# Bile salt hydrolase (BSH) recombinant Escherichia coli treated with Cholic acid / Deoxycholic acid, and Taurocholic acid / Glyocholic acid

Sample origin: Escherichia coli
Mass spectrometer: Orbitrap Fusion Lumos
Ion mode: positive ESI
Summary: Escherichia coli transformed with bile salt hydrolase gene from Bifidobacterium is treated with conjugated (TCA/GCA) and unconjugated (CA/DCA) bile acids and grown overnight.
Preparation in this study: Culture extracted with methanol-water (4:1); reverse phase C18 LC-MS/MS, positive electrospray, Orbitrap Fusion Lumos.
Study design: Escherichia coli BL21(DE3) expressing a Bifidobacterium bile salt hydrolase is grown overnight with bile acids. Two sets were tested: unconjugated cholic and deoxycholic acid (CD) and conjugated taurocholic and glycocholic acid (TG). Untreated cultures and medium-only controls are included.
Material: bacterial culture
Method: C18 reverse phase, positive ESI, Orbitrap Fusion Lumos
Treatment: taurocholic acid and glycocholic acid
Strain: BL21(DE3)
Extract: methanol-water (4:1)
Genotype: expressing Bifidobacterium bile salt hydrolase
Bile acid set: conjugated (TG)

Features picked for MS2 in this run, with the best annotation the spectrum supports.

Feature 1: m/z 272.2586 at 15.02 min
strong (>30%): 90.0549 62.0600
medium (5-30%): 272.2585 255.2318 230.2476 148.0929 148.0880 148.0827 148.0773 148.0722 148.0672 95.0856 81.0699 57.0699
N-acylethanolamine; NAE 14:0; C16H33NO2; [M+H]+.
Peaks:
272.2585 precursor
255.2318 C16H31O2+ (NH3 lost)
230.2476 C14H32NO+ (C2H2O lost)
95.0856 C7H11+ (C9H23NO2 lost)
90.0549 C3H8NO2+ (C13H26 lost)
81.0699 C6H9+ (C10H25NO2 lost)
62.0600 C2H8NO+
57.0699 C4H9+

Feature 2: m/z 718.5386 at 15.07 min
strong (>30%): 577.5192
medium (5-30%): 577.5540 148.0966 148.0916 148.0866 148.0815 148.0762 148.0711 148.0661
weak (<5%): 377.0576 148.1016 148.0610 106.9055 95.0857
Lipid: PE 34:1 (C39H76NO8P, [M+H]+). Sum composition; the individual chains are not resolved.
Peaks:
577.5540 C38H73O3+ (CH4NO5P lost)
577.5192 C37H69O4+ (C2H8NO4P lost)
95.0857 C7H11+

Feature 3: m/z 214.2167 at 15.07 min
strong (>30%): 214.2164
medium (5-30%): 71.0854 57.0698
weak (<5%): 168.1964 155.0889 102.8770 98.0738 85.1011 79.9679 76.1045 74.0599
Ion formula C13H28NO+; adduct and structure open.
Peaks:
214.2164 precursor
85.1011 C6H13+ (C7H15NO lost)
74.0599 C3H8NO+ (C10H20 lost)
71.0854 C5H11+ (C8H17NO lost)
57.0698 C4H9+ (C9H19NO lost)

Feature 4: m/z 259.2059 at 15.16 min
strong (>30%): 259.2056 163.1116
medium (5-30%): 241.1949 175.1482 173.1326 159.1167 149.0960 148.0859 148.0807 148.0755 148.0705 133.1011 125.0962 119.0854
Ion formula C18H27O+; adduct and structure open.
Peaks:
259.2056 precursor
241.1949 C18H25+ (H2O lost)
175.1482 C13H19+ (C5H8O lost)
173.1326 C13H17+ (C5H10O lost)
163.1116 C11H15O+ (C7H12 lost)
159.1167 C12H15+ (C6H12O lost)
149.0960 C10H13O+ (C8H14 lost)
133.1011 C10H13+ (C8H14O lost)
125.0962 C8H13O+ (C10H14 lost)
119.0854 C9H11+ (C9H16O lost)

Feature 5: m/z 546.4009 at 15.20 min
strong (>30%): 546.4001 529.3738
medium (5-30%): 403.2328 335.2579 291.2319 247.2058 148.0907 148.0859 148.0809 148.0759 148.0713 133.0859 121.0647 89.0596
C29H56NO8+; most likely C29H52O8 as [M+NH4]+. No structure assigned.
Structure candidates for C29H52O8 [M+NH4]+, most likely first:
0.30 CCCCCCC(C)(C)c1ccc(OCCOCCOCCOCCOCCOCCOCCO)cc1
0.15 CCCCCCCCCc1ccc(OCCOCCOCCOCCOCCOCCOCCO)cc1
0.05 CCC(C)CCC(CC)c1ccc(OCCOCCOCCOCCOCCOCCOCCO)cc1
0.04 CC(C)CCCCCCc1ccc(OCCOCCOCCOCCOCCOCCOCCO)cc1
0.46 other
Peaks:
546.4001 precursor
529.3738 C29H53O8+ (NH3 lost)
403.2328 C20H35O8+ (C9H21N lost)
291.2319 C19H31O2+
247.2058 C17H27O+
121.0647 C8H9O+

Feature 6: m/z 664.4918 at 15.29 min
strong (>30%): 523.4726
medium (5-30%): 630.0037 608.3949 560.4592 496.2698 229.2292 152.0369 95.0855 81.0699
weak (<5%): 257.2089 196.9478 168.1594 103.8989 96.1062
Lipid: PE 30:0 (C35H70NO8P, [M+H]+).
Peaks:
523.4726 C33H63O4+ (C2H8NO4P lost)
196.9478 C3H2O8P+
95.0855 C7H11+
81.0699 C6H9+

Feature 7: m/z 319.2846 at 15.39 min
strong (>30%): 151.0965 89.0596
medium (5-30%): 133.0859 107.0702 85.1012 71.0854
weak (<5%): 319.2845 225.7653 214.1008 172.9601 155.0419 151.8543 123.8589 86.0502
Tentative: Triethylene Glycol Monododecyl Ether (C18H38O4, [M+H]+), CCCCCCCCCCCCOCCOCCOCCO, or a close isomer. Chain, branch and double-bond positions are not determined.
Peaks:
319.2845 precursor
151.0965 C6H15O4+ (C12H24 lost)
107.0702 C4H11O3+
85.1012 C6H13+
71.0854 C5H11+

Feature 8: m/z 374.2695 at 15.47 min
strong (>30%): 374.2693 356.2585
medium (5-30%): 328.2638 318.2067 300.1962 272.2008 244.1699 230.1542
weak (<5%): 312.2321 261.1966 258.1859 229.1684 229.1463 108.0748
C23H36NO3+; most likely C23H35NO3 as [M+H]+. No structure assigned.
Peaks:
374.2693 precursor
356.2585 C23H34NO2+ (H2O lost)
328.2638 C22H34NO+ (CH2O2 lost)
318.2067 C19H28NO3+ (C4H8 lost)
312.2321 C21H30NO+ (C2H6O2 lost)
300.1962 C19H26NO2+ (C4H10O lost)
272.2008 C18H26NO+ (C5H10O2 lost)
258.1859 C17H24NO+ (C6H12O2 lost)
244.1699 C16H22NO+ (C7H14O2 lost)
230.1542 C15H20NO+ (C8H16O2 lost)

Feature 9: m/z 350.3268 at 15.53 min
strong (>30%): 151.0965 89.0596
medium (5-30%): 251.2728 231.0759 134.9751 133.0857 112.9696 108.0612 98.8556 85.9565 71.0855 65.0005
C19H44NO4+; most likely C19H40O4 as [M+NH4]+. No structure assigned.
Structure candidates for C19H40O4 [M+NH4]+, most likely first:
0.50 2-[2-(2-tridecoxyethoxy)ethoxy]ethanol, CCCCCCCCCCCCCOCCOCCOCCO
0.09 2-[2-(2-tridecan-2-yloxyethoxy)ethoxy]ethanol, CCCCCCCCCCCC(C)OCCOCCOCCO
0.41 other
Peaks:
251.2728 C18H35+ (CH9NO4 lost)
151.0965 C6H15O4+ (C13H29N lost)
71.0855 C5H11+

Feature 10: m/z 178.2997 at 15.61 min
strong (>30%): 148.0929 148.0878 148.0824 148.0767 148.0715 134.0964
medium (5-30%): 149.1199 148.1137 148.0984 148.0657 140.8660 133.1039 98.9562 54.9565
Not annotated.

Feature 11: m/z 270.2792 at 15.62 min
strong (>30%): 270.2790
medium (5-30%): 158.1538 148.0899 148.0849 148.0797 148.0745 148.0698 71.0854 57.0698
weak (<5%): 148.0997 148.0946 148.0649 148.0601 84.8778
C17H36NO+; most likely C17H35NO as [M+H]+. No structure assigned.
Structure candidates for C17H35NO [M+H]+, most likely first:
0.18 N,N-bis(2-ethylhexyl)formamide, CCCCC(CC)CN(C=O)CC(CC)CCCC
0.05 N,N-dioctylformamide, CCCCCCCCN(C=O)CCCCCCCC
0.77 other
Peaks:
270.2790 precursor
158.1538 C9H20NO+ (C8H16 lost)
71.0854 C5H11+ (C12H25NO lost)
57.0698 C4H9+

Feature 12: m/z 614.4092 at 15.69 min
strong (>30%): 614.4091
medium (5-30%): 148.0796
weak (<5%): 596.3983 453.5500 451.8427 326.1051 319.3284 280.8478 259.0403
Unknown.

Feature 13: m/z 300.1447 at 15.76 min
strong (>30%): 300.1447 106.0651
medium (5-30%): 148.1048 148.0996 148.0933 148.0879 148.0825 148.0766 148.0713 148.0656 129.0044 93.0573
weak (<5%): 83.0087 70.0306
Unknown.

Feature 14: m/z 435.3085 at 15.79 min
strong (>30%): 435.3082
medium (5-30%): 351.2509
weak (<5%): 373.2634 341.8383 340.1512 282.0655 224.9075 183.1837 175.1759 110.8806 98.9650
No annotation.

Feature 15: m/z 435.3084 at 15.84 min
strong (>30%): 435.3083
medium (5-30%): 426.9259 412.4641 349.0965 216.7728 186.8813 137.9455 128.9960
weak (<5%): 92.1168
Unknown.

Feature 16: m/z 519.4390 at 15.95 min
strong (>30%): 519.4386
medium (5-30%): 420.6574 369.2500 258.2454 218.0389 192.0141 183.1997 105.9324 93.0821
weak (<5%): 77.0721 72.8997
No confident match or formula.

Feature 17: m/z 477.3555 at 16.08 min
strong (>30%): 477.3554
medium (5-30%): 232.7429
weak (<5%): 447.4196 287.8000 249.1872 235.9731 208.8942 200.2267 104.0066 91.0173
Not annotated.

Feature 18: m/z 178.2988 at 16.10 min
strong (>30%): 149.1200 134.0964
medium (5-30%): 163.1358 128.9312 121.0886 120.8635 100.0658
Unassigned.

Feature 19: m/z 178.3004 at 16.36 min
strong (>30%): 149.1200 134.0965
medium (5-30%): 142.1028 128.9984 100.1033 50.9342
Unknown.

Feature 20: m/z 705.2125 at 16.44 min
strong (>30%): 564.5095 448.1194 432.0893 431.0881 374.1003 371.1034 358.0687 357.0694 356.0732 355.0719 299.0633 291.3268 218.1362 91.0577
No confident match or formula.

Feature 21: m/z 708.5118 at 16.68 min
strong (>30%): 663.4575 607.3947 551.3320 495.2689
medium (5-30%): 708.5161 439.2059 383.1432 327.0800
Unassigned.

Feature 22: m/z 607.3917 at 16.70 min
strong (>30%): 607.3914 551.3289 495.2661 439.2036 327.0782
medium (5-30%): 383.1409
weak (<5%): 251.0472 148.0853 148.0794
C38H56O4P+; most likely C38H55O4P as [M+H]+. No structure assigned. Likely class: Organic phosphoric acids and derivatives.
Structure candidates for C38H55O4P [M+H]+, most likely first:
0.15 CC(C)(C)c1ccc(OP(=O)(Oc2ccc(C(C)(C)C)cc2C(C)(C)C)Oc2ccc(C(C)(C)C)cc2C(C)(C)C)cc1 (in silico)
0.14 (2-tert-butylphenyl) bis(2,4-ditert-butylphenyl) phosphate, CC(C)(C)c1ccc(OP(=O)(Oc2ccccc2C(C)(C)C)Oc2ccc(C(C)(C)C)cc2C(C)(C)C)c(C(C)(C)C)c1
0.71 other
Peaks:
607.3914 precursor
551.3289 C34H48O4P+ (C4H8 lost)
495.2661 C30H40O4P+ (C8H16 lost)
439.2036 C26H32O4P+ (C12H24 lost)
383.1409 C22H24O4P+
327.0782 C18H16O4P+

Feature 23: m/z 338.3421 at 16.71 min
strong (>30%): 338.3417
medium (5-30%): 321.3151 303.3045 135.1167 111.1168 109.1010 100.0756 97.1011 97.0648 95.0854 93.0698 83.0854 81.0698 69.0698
Level 3: C22H43NO | [M+H]+ | FA 22:1 amide or isomer.
Peaks:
338.3417 precursor
321.3151 C22H41O+ (NH3 lost)
303.3045 C22H39+ (H2O + NH3 lost)
135.1167 C10H15+
111.1168 C8H15+
109.1010 C8H13+
100.0756 C5H10NO+
97.1011 C7H13+
97.0648 C6H9O+
95.0854 C7H11+
93.0698 C7H9+
83.0854 C6H11+
81.0698 C6H9+
69.0698 C5H9+

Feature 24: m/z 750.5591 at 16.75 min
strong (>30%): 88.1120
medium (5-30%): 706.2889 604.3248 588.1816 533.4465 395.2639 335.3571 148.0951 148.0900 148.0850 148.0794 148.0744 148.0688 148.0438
Unassigned.

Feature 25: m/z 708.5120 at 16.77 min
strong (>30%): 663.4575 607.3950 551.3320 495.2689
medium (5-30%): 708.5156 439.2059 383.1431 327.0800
Unknown.

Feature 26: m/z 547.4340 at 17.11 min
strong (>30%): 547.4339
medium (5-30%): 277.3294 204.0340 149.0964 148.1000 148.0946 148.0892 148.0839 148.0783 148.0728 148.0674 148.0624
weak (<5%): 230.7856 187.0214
No confident match or formula.

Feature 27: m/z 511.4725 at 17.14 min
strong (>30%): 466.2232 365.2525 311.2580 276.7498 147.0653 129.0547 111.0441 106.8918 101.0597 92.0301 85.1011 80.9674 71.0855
Ion formula C32H63O4+; adduct and structure open. Likely class: Fatty Acyls.
Peaks:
311.2580 C19H35O3+
147.0653 C6H11O4+
129.0547 C6H9O3+
111.0441 C6H7O2+
101.0597 C5H9O2+
85.1011 C6H13+
71.0855 C5H11+

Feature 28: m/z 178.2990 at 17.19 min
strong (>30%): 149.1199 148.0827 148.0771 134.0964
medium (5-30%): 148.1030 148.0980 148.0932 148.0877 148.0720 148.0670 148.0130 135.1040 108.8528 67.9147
No annotation.

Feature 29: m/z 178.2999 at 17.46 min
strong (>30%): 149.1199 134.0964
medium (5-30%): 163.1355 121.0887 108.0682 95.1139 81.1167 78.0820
Not annotated.

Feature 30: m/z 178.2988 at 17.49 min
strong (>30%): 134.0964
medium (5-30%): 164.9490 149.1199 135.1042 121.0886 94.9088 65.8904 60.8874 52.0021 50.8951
Not annotated.

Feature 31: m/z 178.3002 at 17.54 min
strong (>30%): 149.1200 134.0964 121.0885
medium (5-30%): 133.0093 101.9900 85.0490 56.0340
Not annotated.

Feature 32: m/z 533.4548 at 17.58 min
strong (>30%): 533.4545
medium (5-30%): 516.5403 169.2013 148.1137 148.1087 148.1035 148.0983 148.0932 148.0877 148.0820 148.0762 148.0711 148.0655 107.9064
Not annotated.

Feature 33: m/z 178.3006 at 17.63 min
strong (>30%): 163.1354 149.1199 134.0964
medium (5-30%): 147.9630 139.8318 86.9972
Not annotated.
